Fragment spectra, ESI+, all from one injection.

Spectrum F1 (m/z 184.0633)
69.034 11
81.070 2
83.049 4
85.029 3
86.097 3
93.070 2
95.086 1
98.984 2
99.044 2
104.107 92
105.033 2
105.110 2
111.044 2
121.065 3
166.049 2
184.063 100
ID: The ion is C5H14NO4S+. Class: Organic sulfuric acids and derivatives. (p = 1.00). tR 2.4 min.
Peak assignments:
69.034 C4H5O+
83.049 C5H7O+
104.107 C5H14NO+ (loss of SO3)
184.063 C5H14NO4S+ precursor

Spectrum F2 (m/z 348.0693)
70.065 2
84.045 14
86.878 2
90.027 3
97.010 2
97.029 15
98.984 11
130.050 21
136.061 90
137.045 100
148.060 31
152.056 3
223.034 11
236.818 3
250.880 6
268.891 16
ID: Likely formula C10H14N5O7P ([M+H]+, ion C10H15N5O7P+). Class: Purine nucleotides. (p = 0.95). tR 2.6 min.
Peak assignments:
84.045 C4H6NO+
97.029 C5H5O2+
98.984 H4O4P+
130.050 C5H8NO3+
136.061 C5H6N5+
137.045 C5H5N4O+
148.060 C5H10NO4+
Structure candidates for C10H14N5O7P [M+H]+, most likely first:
2'-Adenylic acid, Nc1ncnc2c1ncn2C1OC(CO)C(O)C1OP(=O)(O)O (48%)
3'-AMP, Nc1ncnc2c1ncn2C1OC(CO)C(OP(=O)(O)O)C1O (12%)
Nc1ncnc2c1ncn2C1OC(CO)C2OP(O)(O)(O)OC21 (6%)
adenosine 5'-monophosphate, Nc1ncnc2c1ncn2C1OC(COP(=O)(O)O)C(O)C1O (4%)
Nc1ncnc2c1ncn2C1OC(CO)C(O)(P(=O)(O)O)C1O (4%)
other (26%)

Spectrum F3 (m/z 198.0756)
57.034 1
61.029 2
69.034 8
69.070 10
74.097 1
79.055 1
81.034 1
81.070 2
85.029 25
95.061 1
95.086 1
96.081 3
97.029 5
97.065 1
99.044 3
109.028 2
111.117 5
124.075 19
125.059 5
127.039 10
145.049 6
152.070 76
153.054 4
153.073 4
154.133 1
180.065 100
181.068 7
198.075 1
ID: Likely formula C9H11NO4 ([M+H]+, ion C9H12NO4+). (p = 0.86). tR 2.9 min.
Peak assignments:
69.034 C4H5O+
69.070 C5H9+
85.029 C4H5O2+
97.029 C5H5O2+
124.075 C7H10NO+ (loss of C2H2O3)
125.059 C7H9O2+ (loss of C2H3NO2)
127.039 C6H7O3+ (loss of C3H5NO)
145.049 C6H9O4+ (loss of C3H3N)
152.070 C8H10NO2+ (loss of CH2O2)
180.065 C9H10NO3+ (loss of H2O)
198.075 C9H12NO4+ precursor

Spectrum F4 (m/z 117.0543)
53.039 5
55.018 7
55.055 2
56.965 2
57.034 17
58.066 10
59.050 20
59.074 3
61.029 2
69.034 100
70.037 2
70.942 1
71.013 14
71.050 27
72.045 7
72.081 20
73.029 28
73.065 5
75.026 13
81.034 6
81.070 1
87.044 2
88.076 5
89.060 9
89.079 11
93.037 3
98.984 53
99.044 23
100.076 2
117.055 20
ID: The ion is C5H9O3+. (p = 1.00). tR 3.0 min.
Peak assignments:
53.039 C4H5+ (loss of CH2O2 + H2O)
55.018 C3H3O+ (loss of C2H6O2)
57.034 C3H5O+ (loss of C2H4O2)
59.050 C3H7O+ (loss of C2H2O2)
69.034 C4H5O+ (loss of CH4O2)
71.013 C3H3O2+ (loss of C2H6O)
71.050 C4H7O+ (loss of CH2O2)
73.029 C3H5O2+ (loss of C2H4O)
73.065 C4H9O+ (loss of CO2)
81.034 C5H5O+ (loss of 2 H2O)
89.060 C4H9O2+ (loss of CO)
99.044 C5H7O2+ (loss of H2O)
117.055 C5H9O3+ precursor

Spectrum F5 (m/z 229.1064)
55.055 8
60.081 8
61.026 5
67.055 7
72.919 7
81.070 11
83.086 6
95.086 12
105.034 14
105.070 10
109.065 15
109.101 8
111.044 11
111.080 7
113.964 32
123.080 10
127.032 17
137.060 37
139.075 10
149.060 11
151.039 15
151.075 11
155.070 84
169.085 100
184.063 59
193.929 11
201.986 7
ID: Likely formula C11H16O5 ([M+H]+, ion C11H17O5+). (p = 0.91). tR 3.0 min.
Peak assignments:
55.055 C4H7+
81.070 C6H9+
83.086 C6H11+
95.086 C7H11+
105.034 C7H5O+
105.070 C8H9+
109.065 C7H9O+
109.101 C8H13+
111.044 C6H7O2+
111.080 C7H11O+
123.080 C8H11O+
137.060 C8H9O2+ (loss of C3H8O3)
139.075 C8H11O2+ (loss of C3H6O3)
149.060 C9H9O2+ (loss of C2H8O3)
151.039 C8H7O3+ (loss of C3H10O2)
151.075 C9H11O2+ (loss of C2H6O3)
155.070 C8H11O3+ (loss of C3H6O2)
169.085 C9H13O3+ (loss of C2H4O2)

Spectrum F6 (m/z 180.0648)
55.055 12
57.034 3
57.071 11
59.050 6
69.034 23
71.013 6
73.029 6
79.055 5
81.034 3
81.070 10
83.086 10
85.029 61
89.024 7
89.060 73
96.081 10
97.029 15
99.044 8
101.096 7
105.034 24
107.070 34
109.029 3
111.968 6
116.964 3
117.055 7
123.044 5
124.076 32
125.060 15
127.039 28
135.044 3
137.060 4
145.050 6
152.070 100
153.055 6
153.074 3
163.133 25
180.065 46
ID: The ion is C9H10NO3+. (p = 0.93). tR 3.1 min.
Peak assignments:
55.055 C4H7+
59.050 C3H7O+
69.034 C4H5O+
71.013 C3H3O2+
73.029 C3H5O2+
79.055 C6H7+
81.070 C6H9+ (loss of C3HNO3)
85.029 C4H5O2+ (loss of C5H5NO)
89.024 C3H5O3+ (loss of C6H5N)
96.081 C6H10N+ (loss of C3O3)
97.029 C5H5O2+ (loss of C4H5NO)
99.044 C5H7O2+ (loss of C4H3NO)
105.034 C7H5O+ (loss of C2H5NO2)
123.044 C7H7O2+ (loss of C2H3NO)
124.076 C7H10NO+ (loss of C2O2)
125.060 C7H9O2+ (loss of C2HNO)
127.039 C6H7O3+ (loss of C3H3N)
152.070 C8H10NO2+ (loss of CO)
153.055 C8H9O3+ (loss of HCN)
180.065 C9H10NO3+ precursor

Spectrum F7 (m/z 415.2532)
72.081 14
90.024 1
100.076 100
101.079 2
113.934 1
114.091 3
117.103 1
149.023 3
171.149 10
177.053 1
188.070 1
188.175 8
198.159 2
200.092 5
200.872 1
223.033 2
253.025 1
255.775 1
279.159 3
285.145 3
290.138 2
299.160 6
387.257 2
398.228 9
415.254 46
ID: Likely formula C19H34N4O6 ([M+H]+, ion C19H35N4O6+). (p = 0.95). tR 3.1 min.
Peak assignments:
72.081 C4H10N+
100.076 C5H10NO+
171.149 C9H19N2O+
188.175 C9H22N3O+
200.092 C9H14NO4+
299.160 C14H23N2O5+
398.228 C19H32N3O6+ (loss of NH3)
415.254 C19H35N4O6+ precursor

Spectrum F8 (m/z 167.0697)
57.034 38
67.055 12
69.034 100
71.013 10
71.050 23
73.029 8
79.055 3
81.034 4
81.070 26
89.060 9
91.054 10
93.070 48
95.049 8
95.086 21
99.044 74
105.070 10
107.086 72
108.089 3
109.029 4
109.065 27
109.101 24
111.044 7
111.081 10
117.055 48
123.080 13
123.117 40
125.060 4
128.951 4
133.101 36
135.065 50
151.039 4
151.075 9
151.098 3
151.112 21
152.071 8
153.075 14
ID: The ion is C9H11O3+. (p = 0.98). tR 3.2 min.
Peak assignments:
57.034 C3H5O+
67.055 C5H7+
69.034 C4H5O+ (loss of C5H6O2)
71.013 C3H3O2+ (loss of C6H8O)
71.050 C4H7O+ (loss of C5H4O2)
73.029 C3H5O2+ (loss of C6H6O)
81.070 C6H9+ (loss of C3H2O3)
91.054 C7H7+ (loss of C2H4O3)
93.070 C7H9+ (loss of C2H2O3)
95.049 C6H7O+ (loss of C3H4O2)
95.086 C7H11+ (loss of C2O3)
99.044 C5H7O2+ (loss of C4H4O)
105.070 C8H9+ (loss of CH2O3)
109.065 C7H9O+ (loss of C2H2O2)
111.044 C6H7O2+ (loss of C3H4O)
111.081 C7H11O+ (loss of C2O2)
117.055 C5H9O3+ (loss of C4H2)
123.080 C8H11O+ (loss of CO2)

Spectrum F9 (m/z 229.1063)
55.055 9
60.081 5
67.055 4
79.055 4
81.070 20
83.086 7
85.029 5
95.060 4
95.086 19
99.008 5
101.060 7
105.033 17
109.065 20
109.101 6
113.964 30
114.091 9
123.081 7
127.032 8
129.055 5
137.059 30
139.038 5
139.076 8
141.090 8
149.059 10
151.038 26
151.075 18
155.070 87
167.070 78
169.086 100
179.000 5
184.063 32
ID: Likely formula C11H16O5 ([M+H]+, ion C11H17O5+). (p = 0.92). tR 3.4 min.
Peak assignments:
55.055 C4H7+
67.055 C5H7+
79.055 C6H7+
81.070 C6H9+
83.086 C6H11+
85.029 C4H5O2+
95.086 C7H11+
99.008 C4H3O3+
101.060 C5H9O2+
105.033 C7H5O+
109.065 C7H9O+
109.101 C8H13+
123.081 C8H11O+
129.055 C6H9O3+
137.059 C8H9O2+ (loss of C3H8O3)
139.076 C8H11O2+ (loss of C3H6O3)
141.090 C8H13O2+ (loss of C3H4O3)
149.059 C9H9O2+ (loss of C2H8O3)
151.038 C8H7O3+ (loss of C3H10O2)
151.075 C9H11O2+ (loss of C2H6O3)
155.070 C8H11O3+ (loss of C3H6O2)
167.070 C9H11O3+ (loss of C2H6O2)
169.086 C9H13O3+ (loss of C2H4O2)

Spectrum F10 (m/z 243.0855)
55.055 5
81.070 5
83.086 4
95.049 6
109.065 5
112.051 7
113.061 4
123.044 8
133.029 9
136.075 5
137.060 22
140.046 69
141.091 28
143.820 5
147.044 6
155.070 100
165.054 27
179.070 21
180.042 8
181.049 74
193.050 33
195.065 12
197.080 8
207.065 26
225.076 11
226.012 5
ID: Likely formula C11H14O6 ([M+H]+, ion C11H15O6+). Class: Organooxygen compounds. (p = 0.97). tR 3.5 min.
Peak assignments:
55.055 C4H7+
81.070 C6H9+
83.086 C6H11+
95.049 C6H7O+
109.065 C7H9O+
123.044 C7H7O2+
133.029 C8H5O2+
137.060 C8H9O2+
140.046 C7H8O3+•
141.091 C8H13O2+
147.044 C9H7O2+ (loss of C2H8O4)
155.070 C8H11O3+ (loss of C3H4O3)
165.054 C9H9O3+ (loss of C2H6O3)
179.070 C10H11O3+ (loss of CH2O2 + H2O)
181.049 C9H9O4+ (loss of C2H6O2)
193.050 C10H9O4+ (loss of CH6O2)
195.065 C10H11O4+ (loss of CH4O2)
197.080 C10H13O4+ (loss of CH2O2)
207.065 C11H11O4+ (loss of 2 H2O)
225.076 C11H13O5+ (loss of H2O)
Structure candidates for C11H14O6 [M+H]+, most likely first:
2,3-dihydroxy-1-(4-hydroxy-3,5-dimethoxyphenyl)propan-1-one, COc1cc(C(=O)C(O)CO)cc(OC)c1O (48%)
methyl 2-hydroxy-2-(4-hydroxy-3,5-dimethoxyphenyl)acetate, COC(=O)C(O)c1cc(OC)c(O)c(OC)c1 (4%)
other (48%)

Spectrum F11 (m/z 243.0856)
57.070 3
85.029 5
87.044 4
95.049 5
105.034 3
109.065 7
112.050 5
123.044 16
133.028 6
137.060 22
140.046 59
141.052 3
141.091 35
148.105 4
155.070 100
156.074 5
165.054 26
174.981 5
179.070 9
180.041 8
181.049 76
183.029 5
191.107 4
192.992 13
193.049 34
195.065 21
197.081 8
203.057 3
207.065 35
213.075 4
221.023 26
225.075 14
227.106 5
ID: Likely formula C11H14O6 ([M+H]+, ion C11H15O6+). (p = 0.96). tR 3.8 min.
Peak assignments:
85.029 C4H5O2+
95.049 C6H7O+
109.065 C7H9O+
123.044 C7H7O2+
133.028 C8H5O2+
137.060 C8H9O2+
140.046 C7H8O3+•
141.091 C8H13O2+
155.070 C8H11O3+ (loss of C3H4O3)
165.054 C9H9O3+ (loss of C2H6O3)
179.070 C10H11O3+ (loss of CH2O2 + H2O)
181.049 C9H9O4+ (loss of C2H6O2)
183.029 C8H7O5+ (loss of C3H8O)
193.049 C10H9O4+ (loss of CH6O2)
195.065 C10H11O4+ (loss of CH4O2)
197.081 C10H13O4+ (loss of CH2O2)
207.065 C11H11O4+ (loss of 2 H2O)
225.075 C11H13O5+ (loss of H2O)
Structure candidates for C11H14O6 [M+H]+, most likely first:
2,3-dihydroxy-1-(4-hydroxy-3,5-dimethoxyphenyl)propan-1-one, COc1cc(C(=O)C(O)CO)cc(OC)c1O (48%)
methyl 2-hydroxy-2-(4-hydroxy-3,5-dimethoxyphenyl)acetate, COC(=O)C(O)c1cc(OC)c(O)c(OC)c1 (4%)
other (48%)

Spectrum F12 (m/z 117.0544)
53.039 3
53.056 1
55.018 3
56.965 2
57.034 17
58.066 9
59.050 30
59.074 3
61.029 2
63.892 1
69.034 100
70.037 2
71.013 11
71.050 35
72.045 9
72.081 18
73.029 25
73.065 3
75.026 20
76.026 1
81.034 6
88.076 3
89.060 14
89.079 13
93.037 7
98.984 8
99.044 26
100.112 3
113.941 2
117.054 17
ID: The ion is C5H9O3+. (p = 1.00). tR 3.8 min.
Peak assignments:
57.034 C3H5O+ (loss of C2H4O2)
59.050 C3H7O+ (loss of C2H2O2)
69.034 C4H5O+ (loss of CH4O2)
71.013 C3H3O2+ (loss of C2H6O)
71.050 C4H7O+ (loss of CH2O2)
73.029 C3H5O2+ (loss of C2H4O)
81.034 C5H5O+ (loss of 2 H2O)
89.060 C4H9O2+ (loss of CO)
99.044 C5H7O2+ (loss of H2O)
117.054 C5H9O3+ precursor

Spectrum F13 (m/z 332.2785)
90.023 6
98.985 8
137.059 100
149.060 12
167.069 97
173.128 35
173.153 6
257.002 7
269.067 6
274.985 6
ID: Unassigned. tR 4.9 min.

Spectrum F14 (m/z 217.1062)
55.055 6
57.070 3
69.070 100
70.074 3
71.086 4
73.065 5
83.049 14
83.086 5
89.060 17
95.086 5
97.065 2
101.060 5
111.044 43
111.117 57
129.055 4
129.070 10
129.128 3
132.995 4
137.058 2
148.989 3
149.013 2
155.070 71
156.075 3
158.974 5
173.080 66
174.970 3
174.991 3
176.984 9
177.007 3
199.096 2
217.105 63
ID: No confident match or formula. tR 5.7 min.

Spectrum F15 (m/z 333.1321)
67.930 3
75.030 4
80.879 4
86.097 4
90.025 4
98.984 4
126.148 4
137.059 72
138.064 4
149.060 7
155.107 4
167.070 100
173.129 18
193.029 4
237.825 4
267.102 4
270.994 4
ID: The ion is C18H21O6+. (p = 0.98). tR 6.4 min.
Peak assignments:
137.059 C8H9O2+
149.060 C9H9O2+
167.070 C9H11O3+
267.102 C17H15O3+ (loss of CH6O3)

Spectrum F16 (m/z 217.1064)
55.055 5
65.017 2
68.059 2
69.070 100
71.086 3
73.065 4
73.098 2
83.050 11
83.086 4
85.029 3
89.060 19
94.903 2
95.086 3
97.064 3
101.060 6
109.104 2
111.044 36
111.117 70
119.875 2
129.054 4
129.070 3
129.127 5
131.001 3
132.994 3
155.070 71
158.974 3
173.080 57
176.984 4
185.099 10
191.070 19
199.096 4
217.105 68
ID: Not annotated. tR 7.0 min.

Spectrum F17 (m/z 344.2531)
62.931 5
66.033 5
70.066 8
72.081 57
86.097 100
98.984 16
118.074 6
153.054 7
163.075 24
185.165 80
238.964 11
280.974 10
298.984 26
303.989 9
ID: Likely formula C17H33N3O4 ([M+H]+, ion C17H34N3O4+). Class: Polypeptides. (p = 0.94). tR 7.0 min.
Peak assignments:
66.033 C4H4N+
70.066 C4H8N+
72.081 C4H10N+
86.097 C5H12N+
153.054 C8H9O3+
163.075 C10H11O2+
185.165 C10H21N2O+

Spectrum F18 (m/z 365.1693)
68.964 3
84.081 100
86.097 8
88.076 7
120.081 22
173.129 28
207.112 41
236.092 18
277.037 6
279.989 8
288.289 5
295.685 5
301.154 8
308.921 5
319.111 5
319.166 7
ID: The ion is C18H25N2O6+. (p = 0.94). tR 7.2 min.
Peak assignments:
84.081 C5H10N+
86.097 C5H12N+
88.076 C4H10NO+
120.081 C8H10N+
173.129 C8H17N2O2+
207.112 C11H15N2O2+
236.092 C12H14NO4+
301.154 C17H21N2O3+ (loss of CH2O2 + H2O)
319.166 C17H23N2O4+ (loss of CH2O2)

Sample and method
The study covers: Bacteria, Fungi
MS platform: Q Exactive Plus
Material: building material coupon swab
Setting: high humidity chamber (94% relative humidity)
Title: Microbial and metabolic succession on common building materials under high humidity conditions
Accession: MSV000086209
